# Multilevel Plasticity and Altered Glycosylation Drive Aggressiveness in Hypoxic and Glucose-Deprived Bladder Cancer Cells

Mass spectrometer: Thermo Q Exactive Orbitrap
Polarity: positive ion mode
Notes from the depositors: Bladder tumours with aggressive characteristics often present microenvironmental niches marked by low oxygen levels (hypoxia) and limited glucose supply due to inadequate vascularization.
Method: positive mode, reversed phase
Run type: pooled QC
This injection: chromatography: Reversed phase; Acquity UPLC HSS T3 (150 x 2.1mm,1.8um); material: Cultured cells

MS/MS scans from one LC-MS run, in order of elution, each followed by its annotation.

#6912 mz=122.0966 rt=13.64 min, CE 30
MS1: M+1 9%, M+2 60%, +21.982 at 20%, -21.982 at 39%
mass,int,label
62.930,3,
80.050,2,C5H6N+ loss of C3H6
105.070,2,C8H9+ loss of NH3
107.073,12,C7H9N+•
113.049,2,
122.097,100,precursor
Annotation: Likely formula C8H11N ([M+H]+, ion C8H12N+). (p = 0.94).
Structure candidates for C8H11N [M+H]+, most likely first: 3,4-Dimethylaniline, Cc1ccc(N)cc1C (0.30); 3,5-Xylidine, Cc1cc(C)cc(N)c1 (0.11); 2,5-Xylidine, Cc1ccc(C)c(N)c1 (0.11); other (0.48)

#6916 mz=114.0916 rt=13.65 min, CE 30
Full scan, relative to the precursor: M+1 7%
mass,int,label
58.066,3,C3H8N+ loss of C3H4O
59.069,1,
69.071,8,C5H9+ loss of CH3NO
72.082,1,C4H10N+ loss of C2H2O
79.055,12,C6H7+ loss of H2O + NH3
96.081,8,C6H10N+ loss of H2O
97.065,3,C6H9O+ loss of NH3
114.092,100,precursor
Annotation: Ion formula C6H12NO+; adduct and structure open. (p = 1.00)

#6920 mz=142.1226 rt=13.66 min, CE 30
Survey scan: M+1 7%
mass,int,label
51.962,7,
55.055,9,C4H7+ loss of C4H9NO
60.045,100,C2H6NO+ loss of C6H10
63.064,8,
76.001,8,
83.086,38,C6H11+ loss of C2H5NO
142.123,41,precursor
Annotation: Likely formula C8H15NO ([M+H]+, ion C8H16NO+). (p = 0.90).
Structure candidates for C8H15NO [M+H]+, most likely first: N-Cyclohexylacetamide, CC(=O)NC1CCCCC1 (0.47); other (0.53)

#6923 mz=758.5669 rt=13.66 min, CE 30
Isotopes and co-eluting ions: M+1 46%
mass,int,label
60.082,8,C3H10N+
71.074,2,
73.048,7,
86.097,43,C5H12N+
104.107,3,
125.000,22,C2H6O4P+
149.045,3,
184.074,100,C5H15NO4P+
299.062,2,
Annotation: Lipid: PC 34:2 (C42H80NO8P, [M+H]+).

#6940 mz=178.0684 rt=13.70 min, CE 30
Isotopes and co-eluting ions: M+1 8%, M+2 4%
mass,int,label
121.084,2,
136.022,8,C7H6NS+ loss of C3H6
163.045,23,C9H9NS+•
164.935,3,
178.069,100,precursor
Annotation: Likely formula C10H11NS ([M+H]+, ion C10H12NS+). (p = 0.96).
Structure candidates for C10H11NS [M+H]+, most likely first: 2-propan-2-yl-1,3-benzothiazole, CC(C)c1nc2ccccc2s1 (0.07); 2-propan-2-ylthieno[2,3-b]pyridine, CC(C)c1cc2cccnc2s1 (0.04); other (0.89)

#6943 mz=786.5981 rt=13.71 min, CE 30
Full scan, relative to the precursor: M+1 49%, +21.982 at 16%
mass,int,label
60.082,8,C3H10N+
71.074,3,
86.097,47,C5H12N+
104.108,2,
125.000,22,C2H6O4P+
184.074,100,C5H15NO4P+
185.077,2,
Annotation: phosphatidylcholine; PC 36:2; C44H84NO8P; [M+H]+. Only the total of carbons and double bonds is known.

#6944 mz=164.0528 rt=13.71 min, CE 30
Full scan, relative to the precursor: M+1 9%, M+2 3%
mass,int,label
82.066,3,C5H8N+ loss of C4H2S
104.059,2,
109.011,2,C6H5S+ loss of C3H5N
130.065,7,C9H8N+ loss of H2S
130.944,2,
132.082,2,C9H10N+ loss of S
133.028,3,
136.022,3,C7H6NS+ loss of C2H4
149.030,13,C8H7NS+•
164.053,100,precursor
Annotation: Likely formula C9H9NS ([M+H]+, ion C9H10NS+). (p = 0.86).
Structure candidates for C9H9NS [M+H]+, most likely first: 2-ethyl-1,3-benzothiazole, CCc1nc2ccccc2s1 (0.21); other (0.79)

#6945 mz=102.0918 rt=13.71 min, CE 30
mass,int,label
58.066,36,C3H8N+ loss of C2H4O
59.074,8,
60.045,3,
72.082,15,C4H10N+ loss of CH2O
74.061,10,C3H8NO+ loss of C2H4
74.097,100,C4H12N+ loss of CO
102.092,61,precursor
Annotation: Ion formula C5H12NO+; adduct and structure open. (p = 0.94)

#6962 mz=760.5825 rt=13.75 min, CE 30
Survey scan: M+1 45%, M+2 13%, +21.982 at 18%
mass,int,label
60.082,8,C3H10N+
71.074,3,
86.097,42,C5H12N+
104.108,2,
125.000,20,C2H6O4P+
184.074,100,C5H15NO4P+
Annotation: Level 3: PC 34:1 | C42H82NO8P | [M+H]+.

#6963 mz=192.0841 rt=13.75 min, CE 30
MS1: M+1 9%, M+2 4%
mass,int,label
119.050,3,
136.022,3,C7H6NS+ loss of C4H8
149.030,9,C8H7NS+•
150.037,11,C8H8NS+ loss of C3H6
162.038,2,C9H8NS+ loss of C2H6
163.045,16,C9H9NS+•
164.884,2,
164.932,2,
164.987,2,
192.084,100,precursor
Annotation: Ion formula C11H14NS+; adduct and structure open. (p = 0.99)

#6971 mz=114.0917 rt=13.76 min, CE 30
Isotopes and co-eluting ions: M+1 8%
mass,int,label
58.066,3,C3H8N+ loss of C3H4O
68.050,1,C4H6N+ loss of C2H6O
69.071,7,C5H9+ loss of CH3NO
72.082,1,C4H10N+ loss of C2H2O
79.055,12,C6H7+ loss of H2O + NH3
96.081,7,C6H10N+ loss of H2O
97.065,2,C6H9O+ loss of NH3
114.092,100,precursor
Annotation: Ion formula C6H12NO+; adduct and structure open. (p = 1.00)

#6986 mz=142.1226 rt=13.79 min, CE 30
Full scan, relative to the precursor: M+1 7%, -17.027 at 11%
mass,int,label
55.055,11,C4H7+ loss of C4H9NO
60.045,100,C2H6NO+ loss of C6H10
83.086,40,C6H11+ loss of C2H5NO
142.123,79,precursor
Annotation: Likely formula C8H15NO ([M+H]+, ion C8H16NO+). (p = 0.92).
Structure candidates for C8H15NO [M+H]+, most likely first: N-Cyclohexylacetamide, CC(=O)NC1CCCCC1 (0.47); other (0.53)

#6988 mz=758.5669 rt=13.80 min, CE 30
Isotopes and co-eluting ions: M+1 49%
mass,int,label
60.082,7,C3H10N+
71.074,3,
73.048,5,
86.097,43,C5H12N+
91.058,3,
104.107,2,
125.000,20,C2H6O4P+
149.045,3,
184.074,100,C5H15NO4P+
Annotation: Lipid: PC 34:2 (C42H80NO8P, [M+H]+). Sum composition; the individual chains are not resolved.

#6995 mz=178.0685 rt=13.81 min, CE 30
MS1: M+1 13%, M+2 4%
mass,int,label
96.045,2,
121.084,2,
136.022,10,C7H6NS+ loss of C3H6
163.045,24,C9H9NS+•
164.931,2,
164.942,2,
178.069,100,precursor
Annotation: Likely formula C10H11NS ([M+H]+, ion C10H12NS+). (p = 0.73)

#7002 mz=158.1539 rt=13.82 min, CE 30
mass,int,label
56.036,11,
57.071,12,C4H9+
74.097,20,C4H12N+ loss of C5H8O
102.092,55,C5H12NO+ loss of C4H8
117.103,19,
141.852,14,
158.154,100,precursor
Annotation: Likely formula C9H19NO ([M+H]+, ion C9H20NO+). (p = 0.93).
Structure candidates for C9H19NO [M+H]+, most likely first: isovaleryl diethylamide, CCN(CC)C(=O)CC(C)C (0.08); N,N-diethylpentanamide, CCCCC(=O)N(CC)CC (0.04); N-(2-methylpropyl)pentanamide, CCCCC(=O)NCC(C)C (0.03); other (0.85)

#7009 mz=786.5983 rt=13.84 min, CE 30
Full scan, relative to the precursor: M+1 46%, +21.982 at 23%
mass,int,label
60.082,9,C3H10N+
71.074,3,
86.097,45,C5H12N+
104.107,3,
125.000,23,C2H6O4P+
184.074,100,C5H15NO4P+
Annotation: Level 3: PC 36:2 | C44H84NO8P | [M+H]+.

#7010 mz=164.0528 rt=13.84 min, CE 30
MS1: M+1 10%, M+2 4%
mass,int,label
82.066,3,C5H8N+ loss of C4H2S
84.105,2,
109.011,2,C6H5S+ loss of C3H5N
130.065,4,C9H8N+ loss of H2S
132.081,2,C9H10N+ loss of S
133.084,2,
136.022,3,C7H6NS+ loss of C2H4
149.030,12,C8H7NS+•
159.105,2,
164.053,100,precursor
Annotation: Likely formula C9H9NS ([M+H]+, ion C9H10NS+). (p = 0.85).
Structure candidates for C9H9NS [M+H]+, most likely first: 2-ethyl-1,3-benzothiazole, CCc1nc2ccccc2s1 (0.21); other (0.79)

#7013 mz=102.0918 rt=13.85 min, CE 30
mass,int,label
58.066,31,C3H8N+ loss of C2H4O
59.074,12,
72.082,15,C4H10N+ loss of CH2O
74.061,23,C3H8NO+ loss of C2H4
74.097,100,C4H12N+ loss of CO
102.092,77,precursor
Annotation: Ion formula C5H12NO+; adduct and structure open. (p = 0.94)

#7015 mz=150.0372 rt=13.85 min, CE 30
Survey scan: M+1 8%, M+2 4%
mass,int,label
65.039,1,C5H5+ loss of C3H3NS
109.011,10,C6H5S+ loss of C2H3N
115.958,1,
121.028,1,
150.037,100,precursor
Annotation: Ion formula C8H8NS+; adduct and structure open. Class: Benzothiazoles. (p = 1.00)

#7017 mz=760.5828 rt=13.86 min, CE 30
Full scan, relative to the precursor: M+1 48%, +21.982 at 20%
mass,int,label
60.082,9,C3H10N+
71.074,3,
86.097,45,C5H12N+
125.000,21,C2H6O4P+
184.074,100,C5H15NO4P+
Annotation: Lipid: PC 34:1 (C42H82NO8P, [M+H]+).

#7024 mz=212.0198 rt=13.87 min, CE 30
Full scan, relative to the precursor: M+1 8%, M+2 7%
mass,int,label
72.057,8,
108.860,8,
164.921,16,
164.939,11,
167.994,100,C7H6NS2+ loss of C2H4O
194.009,68,C9H8NS2+ loss of H2O
212.020,12,precursor
Annotation: Likely formula C9H9NOS2 ([M+H]+, ion C9H10NOS2+). Class: Benzothiazoles. (p = 0.95).
Structure candidates for C9H9NOS2 [M+H]+, most likely first: 2-(1,3-benzothiazol-2-ylsulfanyl)ethanol, OCCSc1nc2ccccc2s1 (0.39); 1-(1,3-benzothiazol-2-ylsulfanyl)ethanol, CC(O)Sc1nc2ccccc2s1 (0.15); 3-(1-hydroxyethyl)-1,3-benzothiazole-2-thione, CC(O)n1c(=S)sc2ccccc21 (0.05); other (0.41)

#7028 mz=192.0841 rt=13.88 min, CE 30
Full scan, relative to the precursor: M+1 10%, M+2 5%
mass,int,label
104.927,1,
108.045,2,
149.029,9,C8H7NS+•
150.037,12,C8H8NS+ loss of C3H6
162.037,4,C9H8NS+ loss of C2H6
163.046,15,C9H9NS+•
164.911,2,
164.923,3,
164.969,2,
192.084,100,precursor
Annotation: Ion formula C11H14NS+; adduct and structure open. (p = 0.99)

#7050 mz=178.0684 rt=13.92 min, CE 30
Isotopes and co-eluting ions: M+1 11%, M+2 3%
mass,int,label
96.045,2,
102.909,2,
121.084,2,
128.913,2,
136.022,10,C7H6NS+ loss of C3H6
162.037,2,C9H8NS+ loss of CH4
163.045,27,C9H9NS+•
164.944,3,
178.069,100,precursor
Annotation: Likely formula C10H11NS ([M+H]+, ion C10H12NS+). (p = 0.96).
Structure candidates for C10H11NS [M+H]+, most likely first: 2-propan-2-yl-1,3-benzothiazole, CC(C)c1nc2ccccc2s1 (0.07); 2-propan-2-ylthieno[2,3-b]pyridine, CC(C)c1cc2cccnc2s1 (0.04); other (0.89)

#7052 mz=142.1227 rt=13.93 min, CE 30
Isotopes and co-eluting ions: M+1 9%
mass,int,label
55.055,15,C4H7+ loss of C4H9NO
60.045,100,C2H6NO+ loss of C6H10
64.997,9,
83.086,45,C6H11+ loss of C2H5NO
90.023,10,
142.123,48,precursor
Annotation: Likely formula C8H15NO ([M+H]+, ion C8H16NO+). (p = 0.90).
Structure candidates for C8H15NO [M+H]+, most likely first: N-Cyclohexylacetamide, CC(=O)NC1CCCCC1 (0.47); other (0.53)

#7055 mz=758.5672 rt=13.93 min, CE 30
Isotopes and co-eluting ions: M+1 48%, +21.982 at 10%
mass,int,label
60.082,8,C3H10N+
71.074,3,
73.048,7,
86.097,44,C5H12N+
104.108,3,
125.000,20,C2H6O4P+
149.045,4,C5H9O5+
184.074,100,C5H15NO4P+
299.063,2,
Annotation: [M+H]+ of PC 34:2, C42H80NO8P (rule-based lipid annotation).

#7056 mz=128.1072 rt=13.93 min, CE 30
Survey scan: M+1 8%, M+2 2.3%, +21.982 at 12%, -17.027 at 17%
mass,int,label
55.055,20,C4H7+ loss of C3H7NO
68.043,10,
83.086,100,C6H11+ loss of CH3NO
86.097,17,C5H12N+ loss of C2H2O
112.076,13,C6H10NO+ loss of CH4
128.107,67,precursor
Annotation: Likely formula C7H13NO ([M+H]+, ion C7H14NO+). (p = 0.93).
Structure candidates for C7H13NO [M+H]+, most likely first: Cyclohexanecarboxamide, NC(=O)C1CCCCC1 (0.41); N-Cyclohexylformamide, O=CNC1CCCCC1 (0.19); other (0.40)

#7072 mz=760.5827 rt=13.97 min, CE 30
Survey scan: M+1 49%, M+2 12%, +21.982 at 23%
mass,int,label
60.082,7,C3H10N+
71.074,3,
86.097,42,C5H12N+
125.000,19,C2H6O4P+
184.074,100,C5H15NO4P+
Annotation: Lipid: PC 34:1 (C42H82NO8P, [M+H]+). Sum composition; the individual chains are not resolved.

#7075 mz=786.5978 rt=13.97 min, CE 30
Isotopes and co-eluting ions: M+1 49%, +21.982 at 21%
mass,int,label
60.082,8,C3H10N+
71.074,3,
86.097,44,C5H12N+
104.107,2,
125.000,22,C2H6O4P+
184.074,100,C5H15NO4P+
185.076,3,
Annotation: Fragments are those of a phosphatidylcholine. Mass fits PC 36:2, C44H84NO8P, as [M+H]+.

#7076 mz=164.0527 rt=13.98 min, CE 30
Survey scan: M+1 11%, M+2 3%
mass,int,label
53.040,2,C4H5+
64.986,1,
82.066,4,C5H8N+ loss of C4H2S
91.077,2,
130.065,3,C9H8N+ loss of H2S
132.081,2,C9H10N+ loss of S
133.030,2,
136.022,3,C7H6NS+ loss of C2H4
149.030,13,C8H7NS+•
164.053,100,precursor
Annotation: Likely formula C9H9NS ([M+H]+, ion C9H10NS+). (p = 0.85).
Structure candidates for C9H9NS [M+H]+, most likely first: 2-ethyl-1,3-benzothiazole, CCc1nc2ccccc2s1 (0.21); other (0.79)

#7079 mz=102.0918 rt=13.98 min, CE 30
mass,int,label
58.066,35,C3H8N+ loss of C2H4O
59.074,7,
60.045,4,
72.082,14,C4H10N+ loss of CH2O
74.061,16,C3H8NO+ loss of C2H4
74.097,100,C4H12N+ loss of CO
102.092,78,precursor
Annotation: Ion formula C5H12NO+; adduct and structure open. (p = 0.94)

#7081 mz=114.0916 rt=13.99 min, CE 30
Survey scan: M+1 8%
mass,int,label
58.066,3,
68.050,1,C4H6N+ loss of C2H6O
69.071,8,C5H9+ loss of CH3NO
72.082,2,C4H10N+ loss of C2H2O
79.055,11,C6H7+ loss of H2O + NH3
80.059,1,
86.097,1,C5H12N+ loss of CO
96.081,9,C6H10N+ loss of H2O
97.065,3,C6H9O+ loss of NH3
114.092,100,precursor
Annotation: [M+H]+ of Caprolactam (C6H11NO); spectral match. O=C1CCCCCN1 Alternative with the same formula: Cyclohexanone oxime (ON=C1CCCCC1). Class: Organoheterocyclic compounds > Lactams.

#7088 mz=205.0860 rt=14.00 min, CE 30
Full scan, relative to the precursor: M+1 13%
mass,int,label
57.071,7,C4H9+
95.913,4,
98.045,3,
121.028,6,C7H5O2+ loss of C5H8O
149.024,100,C8H5O3+ loss of C4H8
164.933,3,
Annotation: Ion formula C12H13O3+; adduct and structure open. Class: Benzene and substituted derivatives. (p = 1.00)

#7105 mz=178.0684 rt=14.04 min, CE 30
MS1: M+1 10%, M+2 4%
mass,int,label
71.987,1,
96.045,2,
121.084,2,
136.021,6,C7H6NS+ loss of C3H6
140.844,2,
162.038,3,C9H8NS+ loss of CH4
163.045,23,C9H9NS+•
164.887,2,
164.941,4,
178.069,100,precursor
Annotation: Likely formula C10H11NS ([M+H]+, ion C10H12NS+). (p = 0.95).
Structure candidates for C10H11NS [M+H]+, most likely first: 2-propan-2-yl-1,3-benzothiazole, CC(C)c1nc2ccccc2s1 (0.07); 2-propan-2-ylthieno[2,3-b]pyridine, CC(C)c1cc2cccnc2s1 (0.04); other (0.89)

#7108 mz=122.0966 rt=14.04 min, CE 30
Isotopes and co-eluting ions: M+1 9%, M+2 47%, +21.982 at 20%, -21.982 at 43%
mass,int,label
62.930,2,
68.884,2,
80.050,3,C5H6N+ loss of C3H6
86.904,2,
105.071,3,C8H9+ loss of NH3
107.074,15,C7H9N+•
122.097,100,precursor
Annotation: Likely formula C8H11N ([M+H]+, ion C8H12N+). (p = 0.97).
Structure candidates for C8H11N [M+H]+, most likely first: 3,4-Dimethylaniline, Cc1ccc(N)cc1C (0.30); 2,5-Xylidine, Cc1ccc(C)c(N)c1 (0.08); 3,5-Xylidine, Cc1cc(C)cc(N)c1 (0.08); other (0.54)

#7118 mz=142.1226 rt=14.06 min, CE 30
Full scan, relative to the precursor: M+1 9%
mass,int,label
55.055,20,C4H7+ loss of C4H9NO
60.045,100,C2H6NO+ loss of C6H10
82.066,13,C5H8N+ loss of C3H8O
83.050,9,C5H7O+ loss of C3H9N
83.086,35,C6H11+ loss of C2H5NO
142.123,46,precursor
Annotation: Likely formula C8H15NO ([M+H]+, ion C8H16NO+). (p = 0.91).
Structure candidates for C8H15NO [M+H]+, most likely first: N-Cyclohexylacetamide, CC(=O)NC1CCCCC1 (0.47); other (0.53)

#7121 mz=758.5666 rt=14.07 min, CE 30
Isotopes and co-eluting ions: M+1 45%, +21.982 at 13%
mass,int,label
60.082,10,C3H10N+
71.074,3,
73.048,7,
86.097,45,C5H12N+
91.058,2,
125.000,21,C2H6O4P+
149.045,4,
167.056,2,
184.074,100,C5H15NO4P+
299.061,3,
Annotation: Fragments are those of a phosphatidylcholine. Mass fits PC 34:2, C42H80NO8P, as [M+H]+.

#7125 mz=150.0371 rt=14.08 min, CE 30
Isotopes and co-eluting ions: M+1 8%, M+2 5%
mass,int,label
109.011,9,C6H5S+ loss of C2H3N
121.029,1,
150.037,100,precursor
Annotation: Ion formula C8H8NS+; adduct and structure open. Class: Benzothiazoles. (p = 1.00)

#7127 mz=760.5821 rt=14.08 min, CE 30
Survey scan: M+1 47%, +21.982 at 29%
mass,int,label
60.082,9,C3H10N+
71.074,3,
86.097,45,C5H12N+
104.107,2,
125.000,21,C2H6O4P+
184.074,100,C5H15NO4P+
Annotation: Lipid: PC 34:1 (C42H82NO8P, [M+H]+).
